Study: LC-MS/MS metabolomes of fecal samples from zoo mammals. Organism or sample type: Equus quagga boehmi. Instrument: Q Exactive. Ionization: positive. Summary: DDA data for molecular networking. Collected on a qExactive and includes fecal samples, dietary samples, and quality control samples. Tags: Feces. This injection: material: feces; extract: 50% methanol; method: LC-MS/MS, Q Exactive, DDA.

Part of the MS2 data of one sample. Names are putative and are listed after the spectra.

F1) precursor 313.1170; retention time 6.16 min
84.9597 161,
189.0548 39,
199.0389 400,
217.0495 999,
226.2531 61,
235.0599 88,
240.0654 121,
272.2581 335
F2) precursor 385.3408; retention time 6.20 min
84.0808 999 "C5H10N+",
95.0858 35 "C7H11+",
129.1022 892 "C6H13N2O+",
130.0862 572 "C6H12NO2+",
147.1127 431 "C6H15N2O2+",
217.0499 35,
385.3430 143 "C22H45N2O3+ (precursor)"
F3) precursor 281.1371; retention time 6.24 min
57.0338 124 "C3H5O+",
61.0286 97 "C2H5O2+",
69.0336 382 "C4H5O+",
81.0336 42 "C5H5O+",
83.0491 123 "C5H7O+",
84.9596 128,
85.0284 125 "C4H5O2+",
91.0389 92 "C3H7O3+",
99.0442 35,
107.0854 417 "C8H11+",
111.0440 124 "C6H7O2+",
119.0855 65 "C9H11+",
129.0545 97 "C6H9O3+",
135.0803 999 "C9H11O+",
147.0651 58 "C6H11O4+",
199.0387 290,
217.0495 798,
235.0598 100,
240.0653 104
F4) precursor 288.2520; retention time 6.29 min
70.0651 83 "C4H8N+",
88.0756 607 "C4H10NO+",
106.0862 999 "C4H12NO2+",
116.0706 35,
224.9927 44,
227.2003 260 "C14H27O2+ (C2H7NO lost)",
270.2425 41 "C16H32NO2+ (H2O lost)",
288.2530 119 "C16H34NO3+ (precursor)"
F5) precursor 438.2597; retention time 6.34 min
62.0603 117 "C2H8NO+",
266.2475 127 "C17H32NO+",
297.2420 999 "C18H33O3+"
F6) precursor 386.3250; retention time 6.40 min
60.0811 120 "C3H10N+",
85.0284 999 "C4H5O2+",
327.2521 89 "C19H35O4+ (C3H9N lost)",
386.3256 263 "C22H44NO4+ (precursor)"
F7) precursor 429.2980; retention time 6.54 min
98.9840 56,
129.0545 32,
133.1009 31,
157.1010 31,
161.1325 145 "C12H17+",
253.1945 379 "C19H25+",
269.1897 30,
271.2053 999 "C19H27O+"
F8) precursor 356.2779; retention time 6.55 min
57.0702 43 "C4H9+",
60.0446 155 "C2H6NO+",
67.0544 150 "C5H7+",
69.0701 43 "C5H9+",
81.0699 330 "C6H9+",
83.0856 52 "C6H11+",
85.1011 123 "C6H13+",
95.0855 450 "C7H11+",
109.1012 429 "C8H13+",
113.0961 189 "C7H13O+",
114.1277 99 "C7H16N+",
121.1009 71 "C9H13+",
123.1167 180 "C9H15+",
133.1012 86 "C10H13+",
135.1170 46 "C10H15+",
137.1323 58 "C10H17+",
141.1273 35,
149.1329 72 "C11H17+",
151.1117 76 "C10H15O+",
155.1065 41 "C9H15O2+",
161.1329 41 "C12H17+",
167.1426 74 "C11H19O+",
168.1382 429 "C10H18NO+",
186.1487 999 "C10H20NO2+",
187.1325 51 "C10H19O3+",
210.1485 494 "C12H20NO2+",
217.0497 38,
261.2209 177 "C18H29O+ (C2H9NO3 lost)",
278.2478 157 "C18H32NO+ (C2H6O3 lost)",
279.2315 341 "C18H31O2+ (C2H7NO2 lost)",
296.2585 638 "C18H34NO2+ (C2H4O2 lost)",
296.2936 91,
314.2680 65 "C18H36NO3+ (C2H2O lost)",
320.2586 117 "C20H34NO2+ (2 H2O lost)",
338.2682 181 "C20H36NO3+ (H2O lost)",
356.2789 436 "C20H38NO4+ (precursor)"
F9) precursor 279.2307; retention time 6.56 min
57.0702 527 "C4H9+",
67.0544 626 "C5H7+",
69.0699 179 "C5H9+",
79.0541 87 "C6H7+",
81.0699 881 "C6H9+",
83.0855 146 "C6H11+",
85.1012 851 "C6H13+",
91.0543 142 "C7H7+",
93.0699 190 "C7H9+",
95.0855 970 "C7H11+",
97.0647 71 "C6H9O+",
97.1014 88 "C7H13+",
107.0854 179 "C8H11+",
109.1012 579 "C8H13+",
113.0960 999 "C7H13O+",
119.0857 99 "C9H11+",
121.1010 227 "C9H13+",
123.1168 304 "C9H15+",
127.1117 252 "C8H15O+",
131.0854 84 "C10H11+",
133.1012 494 "C10H13+",
135.1168 283 "C10H15+",
137.1325 160 "C10H17+",
147.1169 69 "C11H15+",
149.0961 79 "C10H13O+",
149.1325 255 "C11H17+",
151.1119 99 "C10H15O+",
151.1482 88 "C11H19+",
153.1276 92 "C10H17O+",
159.1166 101,
167.1429 101 "C11H19O+",
173.1323 74,
177.1279 69 "C12H17O+",
243.2108 95 "C18H27+ (2 H2O lost)",
261.2209 178 "C18H29O+ (H2O lost)",
279.2316 661 "C18H31O2+ (precursor)"
F10) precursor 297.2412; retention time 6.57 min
57.0702 659 "C4H9+",
67.0543 527 "C5H7+",
69.0700 236 "C5H9+",
79.0542 104 "C6H7+",
81.0698 678 "C6H9+",
83.0855 175 "C6H11+",
85.0648 93 "C5H9O+",
85.1011 882 "C6H13+",
91.0541 95 "C7H7+",
93.0699 231 "C7H9+",
95.0855 748 "C7H11+",
97.0647 115 "C6H9O+",
97.1011 130 "C7H13+",
107.0855 239 "C8H11+",
109.1011 539 "C8H13+",
113.0708 85,
113.0960 999 "C7H13O+",
119.0856 126 "C9H11+",
121.1011 350 "C9H13+",
123.1167 250 "C9H15+",
127.1117 446 "C8H15O+",
131.0856 90 "C10H11+",
133.1010 450 "C10H13+",
135.1167 518 "C10H15+",
137.1325 106 "C10H17+",
139.1116 126 "C9H15O+",
149.0963 92 "C10H13O+",
149.1324 287 "C11H17+",
151.1118 122 "C10H15O+",
153.1273 172 "C10H17O+",
167.1431 116 "C11H19O+",
181.1586 95 "C12H21O+",
201.0718 277,
243.2106 123 "C18H27+ (3 H2O lost)",
261.2208 225 "C18H29O+ (2 H2O lost)",
279.2315 513 "C18H31O2+ (H2O lost)"
F11) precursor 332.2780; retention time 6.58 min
57.0702 596 "C4H9+",
67.0544 624 "C5H7+",
69.0698 331 "C5H9+",
81.0698 979 "C6H9+",
83.0855 242 "C6H11+",
85.0648 213 "C5H9O+",
85.1011 720 "C6H13+",
91.0540 89 "C7H7+",
93.0700 250 "C7H9+",
95.0854 747 "C7H11+",
107.0857 106 "C8H11+",
109.1012 870 "C8H13+",
113.0960 999 "C7H13O+",
121.1011 269 "C9H13+",
123.1169 298 "C9H15+",
127.1116 497 "C8H15O+",
133.1011 470 "C10H13+",
135.1169 642 "C10H15+",
137.0962 103 "C9H13O+",
137.1329 96 "C10H17+",
145.1009 85 "C11H13+",
145.1221 190 "C8H17O2+",
147.1170 275 "C11H15+",
149.1326 319 "C11H17+",
151.1115 170 "C10H15O+",
151.1482 82 "C11H19+",
153.1274 235 "C10H17O+",
163.1115 71 "C11H15O+",
165.1278 98 "C11H17O+",
167.1429 108 "C11H19O+",
169.1224 78 "C10H17O2+",
181.1584 103 "C12H21O+",
187.1327 93 "C10H19O3+",
243.2109 166 "C18H27+ (H11NO4 lost)",
261.2213 191 "C18H29O+ (H9NO3 lost)",
279.2318 652 "C18H31O2+ (2 H2O + NH3 lost)"
F12) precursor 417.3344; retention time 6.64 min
69.0701 115 "C5H9+",
81.0698 120 "C6H9+",
85.0648 156 "C5H9O+",
93.0697 31,
95.0855 147 "C7H11+",
97.1013 85 "C7H13+",
107.0856 94 "C8H11+",
109.1013 126 "C8H13+",
113.0598 205 "C6H9O2+",
115.0756 33,
119.0859 35,
121.1012 86 "C9H13+",
123.1169 44 "C9H15+",
125.0964 36,
135.1167 220 "C10H15+",
145.1016 44 "C11H13+",
147.1169 143 "C11H15+",
149.1329 135 "C11H17+",
161.1324 180 "C12H17+",
163.1474 43 "C12H19+",
175.1481 170 "C13H19+",
187.1481 35,
189.1633 99 "C14H21+",
201.1632 31,
203.1795 84 "C15H23+",
215.1790 97 "C16H23+",
229.1947 82 "C17H25+",
241.1950 82 "C18H25+",
255.2102 298 "C19H27+",
257.2260 999 "C19H29+",
273.2202 205,
285.2574 382 "C21H33+",
363.3033 43 "C27H39+ (3 H2O lost)",
381.3133 151,
399.3256 108 "C27H43O2+ (H2O lost)",
417.3364 308 "C27H45O3+ (precursor)"

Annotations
F1 (313.1170): Unknown.
F2 (385.3408): Lys-C16:0, C22H44N2O3, [M+H]+, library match (level 2). SMILES CCCCCCCCCCCCCCCC(=O)NC(CCCCN)C(=O)O Could also be CCCCCCCCCCCCCCCC(=O)NCCCCC(N)C(=O)O.
F3 (281.1371): Ion formula C15H21O5+; adduct and structure open.
F4 (288.2520): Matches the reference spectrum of Lauryl diethanolamide. Formula C16H33NO3, ion [M+H]+, structure CCCCCCCCCCCC(=O)N(CCO)CCO. Chain isomers are possible.
F5 (438.2597): Fragments are those of a lysophosphatidylethanolamine. Mass fits LPE 15:1, C20H40NO7P, as [M+H]+.
F6 (386.3250): Lipid: CAR 15:0 (C22H43NO4, [M+H]+).
F7 (429.2980): Ion formula C27H41O4+; adduct and structure open.
Chance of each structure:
  C=C1COC2(OC3CC4C5CC=C6CC(O)CCC6(C)C5CCC4(C)C3C2C)C(O)C1 as [M+H]+ (in silico): 0.07
  CC1COC2(OC3CC4C5CC(O)C6CC=CCC6(C)C5CCC4(C)C3C2C)C(=O)C1 as [M+H]+: 0.04
  Taccagenin, CC1C2C(CC3C4CC=C5CC(O)CCC5(C)C4CCC32C)OC12CCC(CO)(CO)O2 as [M+H-H2O]+: 0.03
  none of these: 0.86
F8 (356.2779): Ion formula C20H38NO4+; adduct and structure open.
F9 (279.2307): Ion formula C18H31O2+; adduct and structure open.
F10 (297.2412): Ion formula C18H33O3+; adduct and structure open. Class: Fatty Acyls.
F11 (332.2780): Likely formula C18H34O4 ([M+NH4]+, ion C18H38NO4+).
F12 (417.3344): Ion formula C27H45O3+; adduct and structure open.
